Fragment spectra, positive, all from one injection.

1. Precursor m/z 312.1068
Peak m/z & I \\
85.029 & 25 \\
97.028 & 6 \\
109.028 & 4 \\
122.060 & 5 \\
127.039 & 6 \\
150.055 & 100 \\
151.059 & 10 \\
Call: Best ion formula, uncertain: C14H18NO7+. Another ion of the same compound would help confirm this. Confidence 0.53. Elutes at 32 s.
Fragment ions: 150.055 C8H8NO2+; 127.039 C6H7O3+; 122.060 C7H8NO+; 97.028 C5H5O2+; 85.029 C4H5O2+

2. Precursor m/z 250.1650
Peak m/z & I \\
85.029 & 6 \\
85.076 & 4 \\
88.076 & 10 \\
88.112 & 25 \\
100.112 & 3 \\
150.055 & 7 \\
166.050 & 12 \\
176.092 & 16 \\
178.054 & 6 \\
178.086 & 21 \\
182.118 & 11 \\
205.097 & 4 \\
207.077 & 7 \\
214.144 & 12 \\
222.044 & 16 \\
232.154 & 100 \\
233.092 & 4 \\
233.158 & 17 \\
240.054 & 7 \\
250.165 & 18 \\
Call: Ion C11H24NO5+, likely [M+H]+ of C11H23NO5; structure open. Confidence 0.98. Elutes at 32 s.
Fragment ions: 250.165 C11H24NO5+ (precursor); 232.154 C11H22NO4+; 214.144 C11H20NO3+; 182.118 C10H16NO2+; 176.092 C7H14NO4+; 88.112 C5H14N+; 88.076 C4H10NO+; 85.029 C4H5O2+
Possible structures for C11H23NO5 [M+H]+ (probability): 3-[butyl(methyl)amino]-6-(hydroxymethyl)oxane-2,4,5-triol, CCCCN(C)C1C(O)OC(CO)C(O)C1O 16%; none of these 84%

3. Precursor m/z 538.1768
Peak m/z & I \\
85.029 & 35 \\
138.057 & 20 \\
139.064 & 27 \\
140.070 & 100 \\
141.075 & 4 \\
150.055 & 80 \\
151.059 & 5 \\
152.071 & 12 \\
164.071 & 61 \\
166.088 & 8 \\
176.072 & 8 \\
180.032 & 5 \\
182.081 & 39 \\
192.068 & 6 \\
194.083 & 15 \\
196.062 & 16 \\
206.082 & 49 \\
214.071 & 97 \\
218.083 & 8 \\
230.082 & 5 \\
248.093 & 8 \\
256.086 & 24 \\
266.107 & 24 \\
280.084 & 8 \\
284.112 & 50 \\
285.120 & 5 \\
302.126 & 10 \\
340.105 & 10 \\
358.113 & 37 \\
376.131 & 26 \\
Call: Ion C21H32NO15+, likely [M+H]+ of C21H31NO15; structure open. Confidence 0.92. Elutes at 34 s.
Fragment ions: 358.113 C15H20NO9+; 284.112 C13H18NO6+; 214.071 C9H12NO5+; 206.082 C11H12NO3+; 182.081 C9H12NO3+; 176.072 C10H10NO2+; 164.071 C9H10NO2+; 152.071 C8H10NO2+; 150.055 C8H8NO2+; 140.070 C7H10NO2+; 85.029 C4H5O2+

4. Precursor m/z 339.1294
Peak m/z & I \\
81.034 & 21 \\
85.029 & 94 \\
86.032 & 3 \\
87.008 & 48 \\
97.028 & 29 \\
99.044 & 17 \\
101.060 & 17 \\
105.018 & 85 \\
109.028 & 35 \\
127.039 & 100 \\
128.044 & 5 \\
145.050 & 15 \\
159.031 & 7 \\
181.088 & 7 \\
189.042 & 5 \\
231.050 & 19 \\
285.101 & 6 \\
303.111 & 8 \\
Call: Ion C13H23O10+, likely [M+H]+ of C13H22O10; structure open. Confidence 0.99. Elutes at 38 s.
Fragment ions: 145.050 C6H9O4+; 127.039 C6H7O3+; 109.028 C6H5O2+; 105.018 C3H5O4+; 101.060 C5H9O2+; 99.044 C5H7O2+; 97.028 C5H5O2+; 87.008 C3H3O3+; 85.029 C4H5O2+; 81.034 C5H5O+

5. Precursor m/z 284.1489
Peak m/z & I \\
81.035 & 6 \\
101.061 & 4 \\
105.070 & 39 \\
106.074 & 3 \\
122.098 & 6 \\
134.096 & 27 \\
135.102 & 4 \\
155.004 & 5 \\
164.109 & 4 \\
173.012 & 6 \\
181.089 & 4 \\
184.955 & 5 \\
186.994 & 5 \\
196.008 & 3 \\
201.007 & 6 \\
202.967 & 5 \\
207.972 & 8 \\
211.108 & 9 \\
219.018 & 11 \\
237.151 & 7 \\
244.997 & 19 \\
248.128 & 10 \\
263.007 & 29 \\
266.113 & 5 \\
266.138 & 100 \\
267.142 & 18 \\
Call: Ion C14H22NO5+, likely [M+H]+ of C14H21NO5; structure open. Confidence 0.99. Elutes at 41 s.
Fragment ions: 266.138 C14H20NO4+; 248.128 C14H18NO3+; 134.096 C9H12N+; 105.070 C8H9+; 81.035 C5H5O+

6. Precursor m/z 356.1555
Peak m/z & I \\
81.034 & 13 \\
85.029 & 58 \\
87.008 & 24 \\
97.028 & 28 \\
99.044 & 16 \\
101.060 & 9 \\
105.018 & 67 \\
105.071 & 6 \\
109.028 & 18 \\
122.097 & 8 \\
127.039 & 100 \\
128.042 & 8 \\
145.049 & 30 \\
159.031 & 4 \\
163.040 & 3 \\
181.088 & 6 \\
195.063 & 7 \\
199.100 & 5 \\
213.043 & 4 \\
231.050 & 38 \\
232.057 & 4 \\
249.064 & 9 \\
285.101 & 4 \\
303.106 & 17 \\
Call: Ion C13H26NO10+, likely [M+NH4]+ of C13H22O10; structure open. Confidence 0.99. Elutes at 44 s.
Fragment ions: 303.106 C13H19O8+; 145.049 C6H9O4+; 127.039 C6H7O3+; 109.028 C6H5O2+; 105.018 C3H5O4+; 101.060 C5H9O2+; 99.044 C5H7O2+; 97.028 C5H5O2+; 87.008 C3H3O3+; 85.029 C4H5O2+; 81.034 C5H5O+

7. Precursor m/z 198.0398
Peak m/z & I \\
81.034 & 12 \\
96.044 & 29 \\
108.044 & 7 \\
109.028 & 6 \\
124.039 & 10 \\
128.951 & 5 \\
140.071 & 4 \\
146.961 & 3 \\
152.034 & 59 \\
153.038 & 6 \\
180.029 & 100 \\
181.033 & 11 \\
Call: Ion formula C8H8NO5+; adduct and structure open. Confidence 1.00. Elutes at 54 s.
Fragment ions: 180.029 C8H6NO4+; 152.034 C7H6NO3+; 124.039 C6H6NO2+; 109.028 C6H5O2+; 108.044 C6H6NO+; 96.044 C5H6NO+; 81.034 C5H5O+

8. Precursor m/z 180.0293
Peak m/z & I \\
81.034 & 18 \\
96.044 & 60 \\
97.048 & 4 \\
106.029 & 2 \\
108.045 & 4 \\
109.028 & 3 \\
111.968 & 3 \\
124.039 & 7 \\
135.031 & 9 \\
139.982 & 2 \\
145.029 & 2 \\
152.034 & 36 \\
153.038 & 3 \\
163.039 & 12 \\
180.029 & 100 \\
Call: Ion formula C8H6NO4+; adduct and structure open. Confidence 0.99. Elutes at 55 s.
Fragment ions: 180.029 C8H6NO4+ (precursor); 152.034 C7H6NO3+; 135.031 C7H5NO2+•; 124.039 C6H6NO2+; 109.028 C6H5O2+; 108.045 C6H6NO+; 96.044 C5H6NO+; 81.034 C5H5O+
Possible structures for C8H5NO4 [M+H]+ (probability): 7-hydroxy-4H-1,4-benzoxazine-2,3-dione, O=c1[nH]c2ccc(O)cc2oc1=O 28%; none of these 72%

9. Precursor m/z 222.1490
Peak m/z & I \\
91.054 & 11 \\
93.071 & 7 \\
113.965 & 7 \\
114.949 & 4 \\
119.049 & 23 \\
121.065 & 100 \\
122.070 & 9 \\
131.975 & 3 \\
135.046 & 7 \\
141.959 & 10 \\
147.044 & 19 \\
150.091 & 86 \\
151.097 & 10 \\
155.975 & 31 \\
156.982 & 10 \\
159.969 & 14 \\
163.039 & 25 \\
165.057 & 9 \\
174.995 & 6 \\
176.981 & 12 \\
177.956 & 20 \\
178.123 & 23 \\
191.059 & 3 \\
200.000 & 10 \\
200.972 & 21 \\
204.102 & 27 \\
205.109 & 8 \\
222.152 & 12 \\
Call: Ion formula C13H20NO2+; adduct and structure open. Confidence 1.00. Elutes at 64 s.
Fragment ions: 178.123 C11H16NO+; 150.091 C9H12NO+; 121.065 C8H9O+; 119.049 C8H7O+; 93.071 C7H9+; 91.054 C7H7+

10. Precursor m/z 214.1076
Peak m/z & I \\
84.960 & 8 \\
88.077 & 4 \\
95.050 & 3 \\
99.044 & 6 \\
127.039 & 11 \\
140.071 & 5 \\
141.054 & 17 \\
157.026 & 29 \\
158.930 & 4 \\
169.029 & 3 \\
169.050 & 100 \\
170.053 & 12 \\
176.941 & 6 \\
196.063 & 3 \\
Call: Ion formula C10H16NO4+; adduct and structure open. Confidence 0.90. Elutes at 80 s.
Fragment ions: 169.050 C8H9O4+; 141.054 C7H9O3+; 140.071 C7H10NO2+; 127.039 C6H7O3+; 99.044 C5H7O2+; 88.077 C4H10NO+

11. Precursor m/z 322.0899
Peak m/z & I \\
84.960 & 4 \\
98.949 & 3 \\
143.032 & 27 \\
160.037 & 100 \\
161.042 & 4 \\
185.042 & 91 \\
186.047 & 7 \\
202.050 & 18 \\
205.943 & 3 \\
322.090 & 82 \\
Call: Ion C13H17NNaO7+, likely [M+Na]+ of C13H17NO7; structure open. Confidence 0.99. Elutes at 81 s.
Fragment ions: 322.090 C13H17NNaO7+ (precursor); 202.050 C11H8NO3+; 185.042 C6H10NaO5+; 160.037 C7H7NNaO2+; 143.032 C4H8NaO4+
Possible structures for C13H17NO7 [M+Na]+ (probability): anthraniloyl-O-glucose, Nc1ccccc1C(=O)OC1OC(CO)C(O)C(O)C1O 36%; O=C(O)c1ccccc1NC1OC(CO)C(O)C(O)C1O 7%; none of these 57%

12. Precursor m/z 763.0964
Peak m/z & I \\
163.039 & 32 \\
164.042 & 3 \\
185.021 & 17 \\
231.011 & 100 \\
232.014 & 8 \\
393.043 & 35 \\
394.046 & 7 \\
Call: Ion formula C30H28NaO22+; adduct and structure open. Confidence 0.93. Elutes at 96 s.
Fragment ions: 393.043 C15H14NaO11+; 231.011 C6H8NaO8+; 185.021 C9H6NaO3+; 163.039 C9H7O3+
Possible structures for C15H14O11 [2M+Na]+ (probability): 2-O-Caffeoylhydroxycitric acid, O=C(O)CC(O)(C(=O)O)C(OC(=O)C=Cc1ccc(O)c(O)c1)C(=O)O 30%; none of these 70%

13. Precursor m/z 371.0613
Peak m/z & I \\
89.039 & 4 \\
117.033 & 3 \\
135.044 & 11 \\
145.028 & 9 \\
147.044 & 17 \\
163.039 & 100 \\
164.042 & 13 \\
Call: Ion C15H15O11+, likely [M+H]+ of C15H14O11; structure open. Confidence 0.98. Elutes at 99 s.
Fragment ions: 163.039 C9H7O3+; 147.044 C9H7O2+; 145.028 C9H5O2+; 135.044 C8H7O2+; 89.039 C7H5+
Possible structures for C15H14O11 [M+H]+ (probability): 2-O-Caffeoylhydroxycitric acid, O=C(O)CC(O)(C(=O)O)C(OC(=O)C=Cc1ccc(O)c(O)c1)C(=O)O 17%; none of these 83%

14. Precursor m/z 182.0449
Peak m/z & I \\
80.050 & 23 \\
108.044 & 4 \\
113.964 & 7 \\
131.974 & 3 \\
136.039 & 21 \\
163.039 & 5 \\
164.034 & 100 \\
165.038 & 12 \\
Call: C8H7NO4, [M+H]+: DIBOA or an isomer (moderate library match). O=C1C(O)Oc2ccccc2N1O. Elutes at 102 s.
Fragment ions: 164.034 C8H6NO3+; 136.039 C7H6NO2+; 108.044 C6H6NO+; 80.050 C5H6N+

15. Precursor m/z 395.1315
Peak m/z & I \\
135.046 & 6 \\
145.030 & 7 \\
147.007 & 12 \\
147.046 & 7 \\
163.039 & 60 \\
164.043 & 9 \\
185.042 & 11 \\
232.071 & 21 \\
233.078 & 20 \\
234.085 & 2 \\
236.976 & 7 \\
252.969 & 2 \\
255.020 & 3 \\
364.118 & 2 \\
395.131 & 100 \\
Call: Ion formula C17H24NaO9+; adduct and structure open. Confidence 0.99. Elutes at 103 s.
Fragment ions: 395.131 C17H24NaO9+ (precursor); 233.078 C11H14NaO4+; 232.071 C11H13NaO4+•; 185.042 C6H10NaO5+; 163.039 C9H7O3+
Possible structures for C17H24O9 [M+Na]+ (probability): Syringin, COc1cc(C=CCO)cc(OC)c1OC1OC(CO)C(O)C(O)C1O 10%; C=CC1C(OC2OC(CO)C(O)C(O)C2O)OC=C2C(=O)OC(C)CC21 6%; none of these 84%

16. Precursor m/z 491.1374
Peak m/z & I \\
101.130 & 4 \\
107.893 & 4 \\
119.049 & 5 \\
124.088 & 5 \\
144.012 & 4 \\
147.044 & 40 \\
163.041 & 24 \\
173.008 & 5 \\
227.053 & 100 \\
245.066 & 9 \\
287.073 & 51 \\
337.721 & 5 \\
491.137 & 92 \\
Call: Ion C18H28NaO14+, likely [M+Na]+ of C18H28O14; structure open. Confidence 0.93. Elutes at 103 s.
Fragment ions: 491.137 C18H28NaO14+ (precursor); 287.073 C10H16NaO8+; 245.066 C10H13O7+; 227.053 C8H12NaO6+; 173.008 C6H5O6+; 147.044 C9H7O2+; 119.049 C8H7O+
Possible structures for C18H28O14 [M+Na]+ (probability): CC(=O)OCC1OC(OC2(CO)OC(COC(C)=O)C(OC(C)=O)C2O)C(O)C(O)C1O 6%; CC(=O)OCC1OC(OC2(COC(C)=O)OC(CO)C(O)C2O)C(O)C(OC(C)=O)C1O 4%; CC(=O)OCC1OC(CO)(OC2OC(CO)C(O)C(OC(C)=O)C2O)C(O)C1OC(C)=O 3%; none of these 87%

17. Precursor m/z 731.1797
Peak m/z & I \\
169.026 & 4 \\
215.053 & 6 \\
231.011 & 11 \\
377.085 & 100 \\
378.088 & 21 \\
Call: Ion formula C32H36NaO18+; adduct and structure open. Confidence 1.00. Elutes at 105 s.
Fragment ions: 377.085 C16H18NaO9+; 231.011 C6H8NaO8+; 215.053 C7H12NaO6+; 169.026 C9H6NaO2+

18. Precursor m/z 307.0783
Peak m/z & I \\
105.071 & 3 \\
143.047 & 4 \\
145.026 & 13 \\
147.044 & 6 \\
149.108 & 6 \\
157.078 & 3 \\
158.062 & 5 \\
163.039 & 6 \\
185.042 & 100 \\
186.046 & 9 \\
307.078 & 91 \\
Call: Ion C13H16NaO7+, likely [M+Na]+ of C13H16O7; structure open. Confidence 0.95. Elutes at 108 s.
Fragment ions: 307.078 C13H16NaO7+ (precursor); 185.042 C6H10NaO5+; 163.039 C9H7O3+; 147.044 C9H7O2+; 145.026 C7H6NaO2+
Possible structures for C13H16O7 [M+Na]+ (probability): Benzoyl-beta-D-glucoside, O=C(OC1OC(CO)C(O)C(O)C1O)c1ccccc1 28%; Helicin, O=Cc1ccccc1OC1OC(CO)C(O)C(O)C1O 21%; Helicid, O=Cc1ccc(OC2OC(CO)C(O)C(O)C2O)cc1 4%; none of these 47%

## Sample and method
Sample origin: Zea mays with Bacillus subtilis
Acquired on: Q-Exactive
Preparation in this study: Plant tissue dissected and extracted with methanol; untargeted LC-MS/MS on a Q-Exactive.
Treatment: Bacillus subtilis inoculation
Extract: methanol
Material: corn plant tissue
Data set: Corn-Bacillus Interaction V
